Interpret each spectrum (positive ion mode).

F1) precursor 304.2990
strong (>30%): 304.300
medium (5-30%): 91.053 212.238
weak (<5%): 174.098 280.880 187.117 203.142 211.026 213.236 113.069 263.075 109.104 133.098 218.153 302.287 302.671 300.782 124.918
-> The ion is C21H38N+. Likely class: Benzene and substituted derivatives. Retention 344 s.
Peaks: m/z 304.300 C21H38N+ (precursor); m/z 212.238 C14H30N+ loss of C7H8; m/z 91.053 C7H7+

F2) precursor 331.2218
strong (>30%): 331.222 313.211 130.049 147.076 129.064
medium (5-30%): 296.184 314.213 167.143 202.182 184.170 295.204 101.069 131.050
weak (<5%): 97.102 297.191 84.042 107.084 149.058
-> Ion C16H31N2O5+, likely [M+H]+ of C16H30N2O5; structure open. Likely class: Carboxylic acids and derivatives. Retention 240 s.
Peaks: m/z 331.222 C16H31N2O5+ (precursor); m/z 313.211 C16H29N2O4+ loss of H2O; m/z 296.184 C16H26NO4+ loss of H2O + NH3; m/z 295.204 C16H27N2O3+ loss of 2 H2O; m/z 202.182 C11H24NO2+; m/z 184.170 C11H22NO+; m/z 167.143 C11H19O+; m/z 149.058 C4H9N2O4+; m/z 147.076 C5H11N2O3+; m/z 130.049 C5H8NO3+; m/z 129.064 C5H9N2O2+; m/z 107.084 C8H11+; m/z 101.069 C4H9N2O+; m/z 97.102 C7H13+

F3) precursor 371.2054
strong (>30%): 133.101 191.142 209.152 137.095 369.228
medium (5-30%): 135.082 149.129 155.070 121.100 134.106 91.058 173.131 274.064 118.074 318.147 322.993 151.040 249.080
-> The ion is C19H31O7+. Retention 182 s.
Peaks: m/z 209.152 C13H21O2+; m/z 191.142 C13H19O+; m/z 173.131 C13H17+; m/z 155.070 C8H11O3+; m/z 151.040 C8H7O3+; m/z 137.095 C9H13O+; m/z 135.082 C9H11O+; m/z 133.101 C10H13+; m/z 121.100 C9H13+

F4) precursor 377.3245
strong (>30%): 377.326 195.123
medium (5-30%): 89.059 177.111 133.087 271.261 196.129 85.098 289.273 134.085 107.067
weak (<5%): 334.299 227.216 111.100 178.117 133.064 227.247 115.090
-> Ion C21H45O5+, likely [M+H]+ of C21H44O5; structure open. Likely class: Organooxygen compounds. Retention 422 s.
Peaks: m/z 377.326 C21H45O5+ (precursor); m/z 289.273 C17H37O3+ loss of C4H8O2; m/z 271.261 C17H35O2+; m/z 195.123 C8H19O5+
Possible structures for C21H44O5 [M+H]+ (probability): 2-[2-[2-(2-tridecoxyethoxy)ethoxy]ethoxy]ethanol, CCCCCCCCCCCCCOCCOCCOCCOCCO 43%; 2-[2-[2-[2-(11-methyldodecoxy)ethoxy]ethoxy]ethoxy]ethanol, CC(C)CCCCCCCCCCOCCOCCOCCOCCO 5%; none of these 52%

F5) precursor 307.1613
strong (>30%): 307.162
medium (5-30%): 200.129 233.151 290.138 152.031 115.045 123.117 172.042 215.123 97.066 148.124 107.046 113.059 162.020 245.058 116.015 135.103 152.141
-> The ion is C14H24N2NaO4+. This ion alone may not settle the call. Retention 213 s.
Peaks: m/z 307.162 C14H24N2NaO4+ (precursor); m/z 290.138 C14H21NNaO4+ loss of NH3; m/z 200.129 C10H18NO3+; m/z 152.141 C8H19NNa+; m/z 152.031 C5H7NNaO3+; m/z 135.103 C6H15O3+; m/z 123.117 C9H15+; m/z 97.066 C6H9O+

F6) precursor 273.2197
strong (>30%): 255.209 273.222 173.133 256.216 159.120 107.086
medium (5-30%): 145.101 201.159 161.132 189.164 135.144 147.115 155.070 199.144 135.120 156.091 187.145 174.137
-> The ion is C19H29O+. Retention 224 s.
Peaks: m/z 273.222 C19H29O+ (precursor); m/z 255.209 C19H27+ loss of H2O; m/z 189.164 C14H21+ loss of C5H8O; m/z 173.133 C13H17+; m/z 161.132 C12H17+; m/z 145.101 C11H13+; m/z 107.086 C8H11+
Possible structures for C19H28O [M+H]+ (probability): 2-Androstenone, CC12CCC3C(CCC4CC=CCC43C)C1CCC2=O 6%; CC12CCC3C(CCC4=CCCCC43C)C1CCC2=O 3%; 5a-Androst-3-en-17-one, CC12CCC3C(CCC4C=CCCC43C)C1CCC2=O 3%; none of these 88%

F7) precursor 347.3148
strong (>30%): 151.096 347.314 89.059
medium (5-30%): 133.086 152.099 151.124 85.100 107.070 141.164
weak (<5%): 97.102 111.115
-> The ion is C20H43O4+. Likely class: Organooxygen compounds. Retention 444 s.
Peaks: m/z 347.314 C20H43O4+ (precursor); m/z 151.096 C6H15O4+; m/z 141.164 C10H21+; m/z 107.070 C4H11O3+; m/z 97.102 C7H13+; m/z 85.100 C6H13+

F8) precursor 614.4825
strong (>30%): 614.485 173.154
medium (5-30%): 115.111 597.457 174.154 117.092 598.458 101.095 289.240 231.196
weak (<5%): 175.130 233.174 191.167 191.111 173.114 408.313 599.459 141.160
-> The ion is C31H68NO10+. Likely class: Organooxygen compounds. Retention 391 s.
Peaks: m/z 614.485 C31H68NO10+ (precursor); m/z 598.458 C30H64NO10+ loss of CH4; m/z 597.457 C31H65O10+ loss of NH3; m/z 233.174 C12H25O4+; m/z 231.196 C13H27O3+; m/z 173.154 C10H21O2+; m/z 117.092 C6H13O2+; m/z 115.111 C7H15O+; m/z 101.095 C6H13O+

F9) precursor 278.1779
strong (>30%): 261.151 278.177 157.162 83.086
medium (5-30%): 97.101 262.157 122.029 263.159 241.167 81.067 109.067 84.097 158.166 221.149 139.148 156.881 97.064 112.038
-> The ion is C13H28NO3S+. Likely class: Carboxylic acids and derivatives. Retention 219 s.
Peaks: m/z 278.177 C13H28NO3S+ (precursor); m/z 261.151 C13H25O3S+ loss of NH3; m/z 139.148 C10H19+; m/z 112.038 C5H6NO2+; m/z 109.067 C7H9O+; m/z 97.101 C7H13+; m/z 97.064 C6H9O+; m/z 83.086 C6H11+

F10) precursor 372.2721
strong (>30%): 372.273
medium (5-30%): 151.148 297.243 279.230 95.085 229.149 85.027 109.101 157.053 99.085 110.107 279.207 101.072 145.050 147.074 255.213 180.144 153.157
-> Lipid: CAR 13:1;O (C20H37NO5, [M+H]+). The places of the oxygens and of any double bond are not determined. Retention 268 s.
Peaks: m/z 372.273 C20H38NO5+ (precursor); m/z 297.243 C18H33O3+ loss of C2H5NO2; m/z 279.230 C18H31O2+ loss of C2H7NO3; m/z 255.213 C19H27+; m/z 151.148 C11H19+; m/z 145.050 C6H9O4+; m/z 109.101 C8H13+; m/z 95.085 C7H11+; m/z 85.027 C4H5O2+

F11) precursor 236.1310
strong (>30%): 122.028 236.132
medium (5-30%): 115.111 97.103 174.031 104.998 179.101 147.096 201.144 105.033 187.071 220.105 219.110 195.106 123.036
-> Ion C10H22NO3S+, likely [M+H]+ of C10H21NO3S; structure open. Likely class: Carboxylic acids and derivatives. Retention 119 s.
Peaks: m/z 236.132 C10H22NO3S+ (precursor); m/z 195.106 C8H19O3S+ loss of C2H3N; m/z 122.028 C3H8NO2S+; m/z 115.111 C7H15O+; m/z 105.033 C7H5O+; m/z 97.103 C7H13+
Possible structures for C10H21NO3S [M+H]+ (probability): S-(1-hydroxy-3-methylhexan-3-yl)-cysteine, CCCC(C)(CCO)SCC(N)C(=O)O 41%; none of these 59%

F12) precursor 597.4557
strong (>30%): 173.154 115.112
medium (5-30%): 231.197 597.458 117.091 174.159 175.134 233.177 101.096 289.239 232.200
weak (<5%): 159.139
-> Level 3: related to the [M+H]+ ion of PPG (9), CC(O)COC(C)COC(C)COC(C)COC(C)COC(C)COC(C)COC(C)COC(C)CO, with +C4H8 (+56.0626 Da). That gives C31H64O10 ([M+H]+). Treat the relationship as a lead only. Co-elutes with F8, which gives this ion as a fragment: possibly formed in the source. Retention 392 s.
Peaks: m/z 597.458 C31H65O10+ (precursor); m/z 289.239 C16H33O4+; m/z 233.177 C12H25O4+; m/z 231.197 C13H27O3+; m/z 175.134 C9H19O3+; m/z 173.154 C10H21O2+; m/z 117.091 C6H13O2+; m/z 115.112 C7H15O+; m/z 101.096 C6H13O+

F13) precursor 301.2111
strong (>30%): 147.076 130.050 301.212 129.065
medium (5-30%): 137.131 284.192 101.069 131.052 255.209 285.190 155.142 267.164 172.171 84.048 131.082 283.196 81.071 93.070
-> Ion C15H29N2O4+, likely [M+H]+ of C15H28N2O4; structure open. Likely class: Carboxylic acids and derivatives. Retention 245 s.
Peaks: m/z 301.212 C15H29N2O4+ (precursor); m/z 255.209 C14H27N2O2+ loss of CH2O2; m/z 172.171 C10H22NO+; m/z 155.142 C10H19O+; m/z 147.076 C5H11N2O3+; m/z 137.131 C10H17+; m/z 131.082 C5H11N2O2+; m/z 130.050 C5H8NO3+; m/z 129.065 C5H9N2O2+; m/z 101.069 C4H9N2O+; m/z 93.070 C7H9+; m/z 81.071 C6H9+
Possible structures for C15H28N2O4 [M+H]+ (probability): Gln-C10:0, CCCCCCCCCC(=O)NC(CCC(N)=O)C(=O)O 30%; none of these 70%

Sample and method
Organism: Homo sapiens
Mass spectrometer: maXis
Study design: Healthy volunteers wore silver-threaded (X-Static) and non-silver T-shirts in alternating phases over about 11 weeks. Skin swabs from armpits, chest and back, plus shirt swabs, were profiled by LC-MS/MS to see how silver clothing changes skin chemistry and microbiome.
Clinical group: healthy
Material: skin swab, armpit
Time: Week 12
Method: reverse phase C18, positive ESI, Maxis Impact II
Title: Lululemon clothes study
Tags: clothes, beauty
Accession: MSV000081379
